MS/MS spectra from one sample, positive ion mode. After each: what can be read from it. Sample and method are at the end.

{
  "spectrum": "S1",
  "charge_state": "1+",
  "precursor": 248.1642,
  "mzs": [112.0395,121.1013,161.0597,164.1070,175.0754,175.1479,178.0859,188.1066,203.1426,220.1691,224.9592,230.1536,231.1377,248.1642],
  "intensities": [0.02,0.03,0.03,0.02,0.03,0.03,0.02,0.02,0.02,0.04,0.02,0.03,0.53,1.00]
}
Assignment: The ion is C15H22NO2+. Confidence 1.00. Retention time: 7.5 min.
Annotated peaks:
248.1642 C15H22NO2+ precursor
231.1377 C15H19O2+ (loss of NH3)
230.1536 C15H20NO+ (loss of H2O)
220.1691 C14H22NO+ (loss of CO)
178.0859 C10H12NO2+ (loss of C5H10)
175.1479 C13H19+ (loss of C2H3NO2)
175.0754 C11H11O2+ (loss of C4H11N)
161.0597 C10H9O2+ (loss of C5H13N)
121.1013 C9H13+

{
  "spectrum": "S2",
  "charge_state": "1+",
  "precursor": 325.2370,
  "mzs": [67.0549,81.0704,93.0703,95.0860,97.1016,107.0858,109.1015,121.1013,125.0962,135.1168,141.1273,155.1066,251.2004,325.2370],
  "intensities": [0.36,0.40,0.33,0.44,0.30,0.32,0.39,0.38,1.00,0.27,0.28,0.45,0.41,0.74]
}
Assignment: The ion is C19H33O4+. Confidence 0.99. Retention time: 7.5 min.
Annotated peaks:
325.2370 C19H33O4+ precursor
251.2004 C16H27O2+ (loss of C3H6O2)
155.1066 C9H15O2+
141.1273 C9H17O+
135.1168 C10H15+
125.0962 C8H13O+
121.1013 C9H13+
109.1015 C8H13+
107.0858 C8H11+
97.1016 C7H13+
95.0860 C7H11+
93.0703 C7H9+
81.0704 C6H9+
67.0549 C5H7+

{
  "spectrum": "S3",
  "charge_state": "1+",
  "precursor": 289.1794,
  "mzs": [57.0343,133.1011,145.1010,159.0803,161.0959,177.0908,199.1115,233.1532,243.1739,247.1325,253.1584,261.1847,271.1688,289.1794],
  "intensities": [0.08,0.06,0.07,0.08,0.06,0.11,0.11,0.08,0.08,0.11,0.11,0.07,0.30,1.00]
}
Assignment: The ion is C18H25O3+. Confidence 1.00. Retention time: 7.5 min.
Annotated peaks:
289.1794 C18H25O3+ precursor
271.1688 C18H23O2+ (loss of H2O)
261.1847 C17H25O2+ (loss of CO)
253.1584 C18H21O+ (loss of 2 H2O)
247.1325 C15H19O3+ (loss of C3H6)
243.1739 C17H23O+ (loss of CH2O2)
233.1532 C15H21O2+ (loss of C3H4O)
199.1115 C14H15O+ (loss of C4H10O2)
177.0908 C11H13O2+
161.0959 C11H13O+
159.0803 C11H11O+
145.1010 C11H13+
133.1011 C10H13+
57.0343 C3H5O+
Ranked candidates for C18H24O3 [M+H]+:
19% CCC(=O)C=CC=CC=C(C=O)CC=CCCCCC=O (in silico)
5% CCC=CCC1C(=O)C=CC1C=C=CCCCCC(=O)O
76% none of these

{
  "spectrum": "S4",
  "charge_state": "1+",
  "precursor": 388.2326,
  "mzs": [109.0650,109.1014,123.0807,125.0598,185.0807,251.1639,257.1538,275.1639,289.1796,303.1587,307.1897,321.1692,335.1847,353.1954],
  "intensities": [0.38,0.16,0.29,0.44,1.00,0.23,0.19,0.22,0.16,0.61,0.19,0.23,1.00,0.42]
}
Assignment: C19H34NO7+; most likely C19H30O7 as [M+NH4]+. No structure assigned. Confidence 0.98. Retention time: 7.5 min.
Annotated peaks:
353.1954 C19H29O6+ (loss of H2O + NH3)
321.1692 C18H25O5+ (loss of CH9NO2)
303.1587 C18H23O4+ (loss of CH11NO3)
289.1796 C18H25O3+ (loss of CH9NO4)
275.1639 C17H23O3+
257.1538 C17H21O2+
251.1639 C15H23O3+
185.0807 C9H13O4+
125.0598 C7H9O2+
123.0807 C8H11O+
109.1014 C8H13+
109.0650 C7H9O+

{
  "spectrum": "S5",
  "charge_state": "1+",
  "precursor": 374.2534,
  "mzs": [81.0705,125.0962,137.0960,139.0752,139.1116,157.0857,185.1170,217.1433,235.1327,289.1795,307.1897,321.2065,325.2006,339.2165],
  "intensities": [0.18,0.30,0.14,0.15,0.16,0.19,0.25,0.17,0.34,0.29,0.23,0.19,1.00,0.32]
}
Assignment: C19H36NO6+; most likely C19H32O6 as [M+NH4]+. No structure assigned. Confidence 0.94. Retention time: 7.6 min.
Annotated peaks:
339.2165 C19H31O5+ (loss of H2O + NH3)
325.2006 C18H29O5+ (loss of CH7NO)
321.2065 C19H29O4+ (loss of 2 H2O + NH3)
289.1795 C18H25O3+ (loss of CH11NO3)
217.1433 C11H21O4+
185.1170 C10H17O3+
157.0857 C8H13O3+
139.1116 C9H15O+
139.0752 C8H11O2+
137.0960 C9H13O+
125.0962 C8H13O+
81.0705 C6H9+

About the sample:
Source given for the study: environmental samples
Instrument: QExactive+
Treatment: algal extract only
Material: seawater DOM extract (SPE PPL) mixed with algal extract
Title: DOM LCMS Interlab Ring Trial - Lab 9
MassIVE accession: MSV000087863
